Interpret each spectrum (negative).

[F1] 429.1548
72.008=98 = C2H2NO2-
74.024=105
78.958=222
116.050=323 = C8H6N-
130.065=96 = C9H8N-
134.046=56
142.064=92 = C10H8N-
159.091=133 = C10H11N2-
203.082=999
204.086=50
208.114=66
225.063=545 = C11H10N2NaO2-
230.094=52
Level 3: C11H12N2O2 | [2M+Na-2H]- | Tryptophan or isomer | NC(Cc1c[nH]c2ccccc12)C(=O)O. Belongs to Organoheterocyclic compounds > Indoles and derivatives.

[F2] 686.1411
78.958=999 = O3P-
96.968=159 = H2O4P-
134.046=72
158.925=109
208.114=60
230.094=104
272.958=73
339.077=212
346.053=76
408.011=67
419.043=81
Level 3: C21H35N7O13P2S | [M-H]- | 3'-Dephosphocoenzyme A or isomer | CC(C)(COP(=O)(O)OP(=O)(O)OCC1OC(n2cnc3c(N)ncnc32)C(O)C1O)C(O)C(=O)NCCC(=O)NCCS. (Nucleosides, nucleotides, and analogues > Purine nucleotides).

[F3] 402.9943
78.958=999 = O3P-
96.968=82 = H2O4P-
111.019=365 = C4H3N2O2-
158.925=741
272.958=117 = C8H5NO6P2-•
305.019=45
384.980=56 = C9H11N2O11P2- (H2O lost)
402.998=58
The ion is C9H13N2O12P2-. Likely class: Pyrimidine nucleotides. Confidence 1.00.

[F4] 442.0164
78.958=999 = O3P- metaphosphate
96.968=131 = H2O4P- dihydrogen phosphate
150.041=440 = C5H4N5O- from *n1cnc2c(=O)[nH]c(N)nc21
158.925=617
272.958=45
344.038=110 = C10H11N5O7P- from *P(=O)(O)OCC1OC(n2cnc3c(=O)[nH]c(N)nc32)C(O)C1O
424.004=62 = C10H12N5O10P2- (H2O lost)
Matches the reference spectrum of Guanosine diphosphate. Formula C10H15N5O11P2, ion [M-H]-, structure Nc1nc2c(ncn2C2OC(COP(=O)(O)OP(=O)(O)O)C(O)C2O)c(=O)[nH]1. Class: Nucleosides, nucleotides, and analogues > Purine nucleotides.

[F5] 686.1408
78.958=999 = O3P-
96.968=146 = H2O4P-
134.046=59
158.925=94
272.959=63
339.078=192
346.054=75
357.087=45
408.012=84
419.043=81
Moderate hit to 3'-Dephosphocoenzyme A, C(=O)(NCCC(=O)NCCS)C(O)C(C)(C)COP(=O)(O)OP(=O)(O)OCC1OC(n2cnc3c(N)ncnc32)C(O)C1O; C21H35N7O13P2S as [M-H]-. The formula is firmer than the structure. (Nucleosides, nucleotides, and analogues / Purine nucleotides).

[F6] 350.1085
59.013=43 = C2H3O2-
74.024=60 = C2H4NO2-
78.958=325
87.008=999 = C3H3O3-
92.927=77
96.959=43
96.968=89
98.060=173 = C5H8NO-
124.006=76
129.055=212 = C6H9O3-
135.096=54
170.046=78
198.031=51
208.113=93
229.156=46
230.094=330
332.044=71
Ion C13H20NO10-, likely [M-H]- of C13H21NO10; structure open. Likely class: Organooxygen compounds. Confidence 0.95.
Possible structures for C13H21NO10 [M-H]- (probability): 0.18 N-Acetyl-9-O-acetylneuraminic acid, CC(=O)NC1C(O)CC(O)(C(=O)O)OC1C(O)C(O)COC(C)=O | 0.05 7-O-Acetyl-N-acetylneuraminic acid, CC(=O)NC1C(O)CC(O)(C(=O)O)OC1C(OC(C)=O)C(O)CO | 0.04 CC(=O)NC(C(O)CC(=O)C(=O)O)C(O)C(O)C(O)COC(C)=O | 0.73 other

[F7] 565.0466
78.958=999 = O3P-
96.968=488 = H2O4P-
111.019=90 = C4H3N2O2-
150.979=42 = C3H4O5P-
158.925=160
211.000=109 = C5H8O7P-
225.063=54
241.012=104
272.958=74
280.021=47 = C8H11NO8P-
323.028=460 = C7H17O10P2-
384.981=52 = C9H11N2O11P2-
490.268=57
[M-H]-, C15H24N2O17P2, C1(COP(=O)(O)OP(=O)(O)OC2OC(CO)C(O)C(O)C2O)OC(n2ccc(O)nc2=O)C(O)C1O, Uridine diphosphate glucose [level 2] No standard was run, so an isomer is possible. Belongs to Nucleosides, nucleotides, and analogues > Pyrimidine nucleotides.

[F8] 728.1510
78.958=999 = O3P-
96.968=168 = H2O4P-
128.033=41
134.046=109
158.923=112
272.953=50
280.857=61
301.022=59
339.077=99
346.054=66
381.085=81
408.013=55
461.050=61
529.942=54
Ion C23H36N7O14P2S-, likely [M-H]- of C23H37N7O14P2S; structure open. Likely class: Fatty Acyls. Confidence 0.96.
Possible structures for C23H37N7O14P2S [M-H]- (probability): 0.43 3'-dephospho-acetyl-coenzyme A, CC(=O)SCCNC(=O)CCNC(=O)C(O)C(C)(C)COP(=O)(O)OP(=O)(O)OCC1OC(n2cnc3c(N)ncnc32)C(O)C1O | 0.57 other

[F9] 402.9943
78.958=999 = O3P-
96.968=86 = H2O4P-
111.019=368 = C4H3N2O2-
158.925=739
272.957=112 = C8H5NO6P2-•
305.018=43
384.987=55
402.998=56
The ion is C9H13N2O12P2-. Likely class: Pyrimidine nucleotides. Confidence 1.00.

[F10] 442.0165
78.958=999 = O3P- metaphosphate
96.968=77 = H2O4P- dihydrogen phosphate
150.042=469 = C5H4N5O- from *n1cnc2c(=O)[nH]c(N)nc21
158.925=680
272.958=57
344.038=115 = C10H11N5O7P- from *P(=O)(O)OCC1OC(n2cnc3c(=O)[nH]c(N)nc32)C(O)C1O
424.005=64 = C10H12N5O10P2- (H2O lost)
Guanosine diphosphate, C10H15N5O11P2, [M-H]-, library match (level 2). SMILES c1nc2c(=O)[nH]c(N)nc2n1C1OC(COP(=O)(O)OP(=O)(O)O)C(O)C1O. Class: Nucleosides, nucleotides, and analogues / Purine nucleotides.

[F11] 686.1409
78.958=999 = O3P- metaphosphate
96.968=154 = H2O4P- dihydrogen phosphate
134.046=94
158.925=119
272.959=61
339.077=206
346.055=89
408.012=75
419.043=81
[M-H]- of C21H35N7O13P2S: 3'-Dephosphocoenzyme A, CC(C)(COP(=O)(O)OP(=O)(O)OCC1OC(n2cnc3c(N)ncnc32)C(O)C1O)C(O)C(=O)NCCC(=O)NCCS. Likely class: Purine nucleotides. Confidence 0.97.
Possible structures for C21H35N7O13P2S [M-H]- (probability): 0.97 3'-Dephosphocoenzyme A, CC(C)(COP(=O)(O)OP(=O)(O)OCC1OC(n2cnc3c(N)ncnc32)C(O)C1O)C(O)C(=O)NCCC(=O)NCCS | 0.03 other

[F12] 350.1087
78.958=249
87.008=999 = C3H3O3-
92.927=81
96.968=82
98.060=127 = C5H8NO-
129.055=760 = C6H9O3-
170.046=78
181.003=53
198.031=147
208.954=50
230.094=111
Ion C13H20NO10-, likely [M-H]- of C13H21NO10; structure open. Likely class: Organooxygen compounds. Confidence 0.94.
Possible structures for C13H21NO10 [M-H]- (probability): 0.18 N-Acetyl-9-O-acetylneuraminic acid, CC(=O)NC1C(O)CC(O)(C(=O)O)OC1C(O)C(O)COC(C)=O | 0.05 7-O-Acetyl-N-acetylneuraminic acid, CC(=O)NC1C(O)CC(O)(C(=O)O)OC1C(OC(C)=O)C(O)CO | 0.04 CC(=O)NC(C(O)CC(=O)C(=O)O)C(O)C(O)C(O)COC(C)=O | 0.73 other

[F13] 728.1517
78.958=999 = O3P-
96.968=125 = H2O4P-
134.046=78
158.925=120
272.958=67
339.076=102
346.053=67
381.091=99
408.010=82
461.057=75
Ion C23H36N7O14P2S-, likely [M-H]- of C23H37N7O14P2S; structure open. Likely class: Fatty Acyls. Confidence 0.97.
Possible structures for C23H37N7O14P2S [M-H]- (probability): 0.43 3'-dephospho-acetyl-coenzyme A, CC(=O)SCCNC(=O)CCNC(=O)C(O)C(C)(C)COP(=O)(O)OP(=O)(O)OCC1OC(n2cnc3c(N)ncnc32)C(O)C1O | 0.57 other

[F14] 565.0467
78.958=999 = O3P-
96.968=465 = H2O4P-
111.019=90 = C4H3N2O2-
128.035=49 = C5H6NO3-
158.925=181
210.999=101
225.064=42 = C6H14N2O5P-
241.011=110 = C6H10O8P-
272.957=75
280.025=46
320.974=45
323.027=452
384.982=50 = C9H11N2O11P2-
490.265=104
Ion C15H23N2O17P2-, likely [M-H]- of C15H24N2O17P2; structure open. Likely class: Pyrimidine nucleotides. Confidence 0.97.
Possible structures for C15H24N2O17P2 [M-H]- (probability): 0.30 Uridine diphosphate glucose, O=c1nc(O)ccn1C1OC(COP(=O)(O)OP(=O)(O)OC2OC(CO)C(O)C(O)C2O)C(O)C1O | 0.12 O=CC(O)C(O)C(O)C(CO)OP(=O)(OCC1OC(n2ccc(=O)[nH]c2=O)C(O)C1O)OP(=O)(O)O | 0.06 O=c1ccn(C2OC(COP(=O)(O)OP(=O)(O)OC3OC(C(O)CO)C(O)C3O)C(O)C2O)c(=O)[nH]1 | 0.05 O=c1ccn(C2OC(COP(=O)(O)OP(=O)(O)OCC3(O)OC(CO)C(O)C3O)C(O)C2O)c(=O)[nH]1 | 0.04 O=c1ccn(C2OC(COP(=O)(O)OP(=O)(O)OCC3OC(O)C(O)C(O)C3O)C(O)C2O)c(=O)[nH]1 | 0.43 other

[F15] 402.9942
78.958=999 = O3P- metaphosphate
96.968=93 = H2O4P- dihydrogen phosphate
111.019=346 = C4H3N2O2- from *n1ccc(=O)[nH]c1=O
158.925=723
272.958=117 = C8H5NO6P2-•
305.019=40
384.980=54 = C9H11N2O11P2- (H2O lost)
402.989=50 = precursor
Level 2: Uridine 5'-diphosphate | C9H14N2O12P2 | [M-H]- | O=c1ccn(C2OC(COP(=O)(O)OP(=O)(O)O)C(O)C2O)c(=O)[nH]1. (Pyrimidine nucleotides).

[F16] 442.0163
78.958=999 = O3P- metaphosphate
96.968=65 = H2O4P- dihydrogen phosphate
150.041=460 = C5H4N5O- from *n1cnc2c(=O)[nH]c(N)nc21
158.925=662
272.958=51
344.038=118 = C10H11N5O7P- from *P(=O)(O)OCC1OC(n2cnc3c(=O)[nH]c(N)nc32)C(O)C1O
424.004=53
Guanosine diphosphate, C10H15N5O11P2, [M-H]-, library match (level 2). SMILES Nc1nc2c(ncn2C2OC(COP(=O)(O)OP(=O)(O)O)C(O)C2O)c(=O)[nH]1. Belongs to Nucleosides, nucleotides, and analogues > Purine nucleotides.

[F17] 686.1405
78.958=999 = O3P- metaphosphate
96.968=144 = H2O4P- dihydrogen phosphate
134.046=92
158.925=104
272.957=59
339.077=213
346.055=68
408.010=68
419.042=90
[M-H]- of C21H35N7O13P2S: 3'-Dephosphocoenzyme A, CC(C)(COP(=O)(O)OP(=O)(O)OCC1OC(n2cnc3c(N)ncnc32)C(O)C1O)C(O)C(=O)NCCC(=O)NCCS. Likely class: Purine nucleotides. Confidence 0.97.
Possible structures for C21H35N7O13P2S [M-H]- (probability): 0.97 3'-Dephosphocoenzyme A, CC(C)(COP(=O)(O)OP(=O)(O)OCC1OC(n2cnc3c(N)ncnc32)C(O)C1O)C(O)C(=O)NCCC(=O)NCCS | 0.03 other

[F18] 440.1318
78.958=70
92.049=81 = C6H6N-
128.035=248 = C5H6NO3-
132.043=367
135.055=94 = C7H7N2O-
136.039=110 = C7H6NO2-
146.045=92 = C5H8NO4- from *NC(CCC(=O)O)C(=O)O
162.042=98 = C6H4N5O- from *c1cnc2[nH]c(=N)nc(O)c2n1
175.048=888
176.057=80 = C7H6N5O- from *Cc1cnc2[nH]c(=N)nc(O)c2n1
177.102=120 = C10H13N2O-
203.082=80
221.093=182 = C14H11N3-•
267.099=89 = C13H11N6O- from *c1ccc(NCc2cnc3[nH]c(=N)nc(O)c3n2)cc1
293.081=200
311.091=999
312.095=73
353.134=137 = C17H17N6O3- (C2HNO3 lost)
378.131=168
396.140=482 = C18H18N7O4- (CO2 lost)
422.117=87
440.131=339 = precursor
Neutral formula C19H19N7O6 ([M-H]-); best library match folic acid, SMILES N=c1nc(O)c2nc(CNc3ccc(C(=O)NC(CCC(=O)O)C(=O)O)cc3)cnc2[nH]1. Class: Organic acids and derivatives / Carboxylic acids and derivatives.

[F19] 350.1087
78.958=279
87.007=999 = C3H3O3-
92.927=93
96.969=64
98.060=187 = C5H8NO-
116.927=47
128.035=40 = C5H6NO3-
129.055=472 = C6H9O3-
170.045=100 = C7H8NO4-
198.030=65
208.114=55
230.094=153
332.044=48
Ion C13H20NO10-, likely [M-H]- of C13H21NO10; structure open. Likely class: Organooxygen compounds. Confidence 0.95.
Possible structures for C13H21NO10 [M-H]- (probability): 0.18 N-Acetyl-9-O-acetylneuraminic acid, CC(=O)NC1C(O)CC(O)(C(=O)O)OC1C(O)C(O)COC(C)=O | 0.05 7-O-Acetyl-N-acetylneuraminic acid, CC(=O)NC1C(O)CC(O)(C(=O)O)OC1C(OC(C)=O)C(O)CO | 0.04 CC(=O)NC(C(O)CC(=O)C(=O)O)C(O)C(O)C(O)COC(C)=O | 0.73 other

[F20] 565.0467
78.958=999 = O3P-
96.968=428 = H2O4P-
111.019=82 = C4H3N2O2-
138.979=43 = C2H4O5P-
158.925=169
210.999=89 = C5H8O7P-
241.011=129
272.959=92
280.020=44 = C8H11NO8P-
320.980=46
323.028=456
384.981=56 = C9H11N2O11P2-
[M-H]-, C15H24N2O17P2, O=c1nc(O)ccn1C1OC(COP(=O)(O)OP(=O)(O)OC2OC(CO)C(O)C(O)C2O)C(O)C1O, Uridine diphosphate glucose [level 2] No standard was run, so an isomer is possible. Compound class: Nucleosides, nucleotides, and analogues / Pyrimidine nucleotides.

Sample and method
Source given for the study: Rattus norvegicus
Acquired on: Thermo Q Exactive HF-X Orbitrap
Sample: method: negative ion mode, reversed phase HSS T3; chromatography: Reversed phase; ACQUITY UPLC HSS T3 (100 x 2.1mm,1.8um); material: Rat H9C2 cell line
Data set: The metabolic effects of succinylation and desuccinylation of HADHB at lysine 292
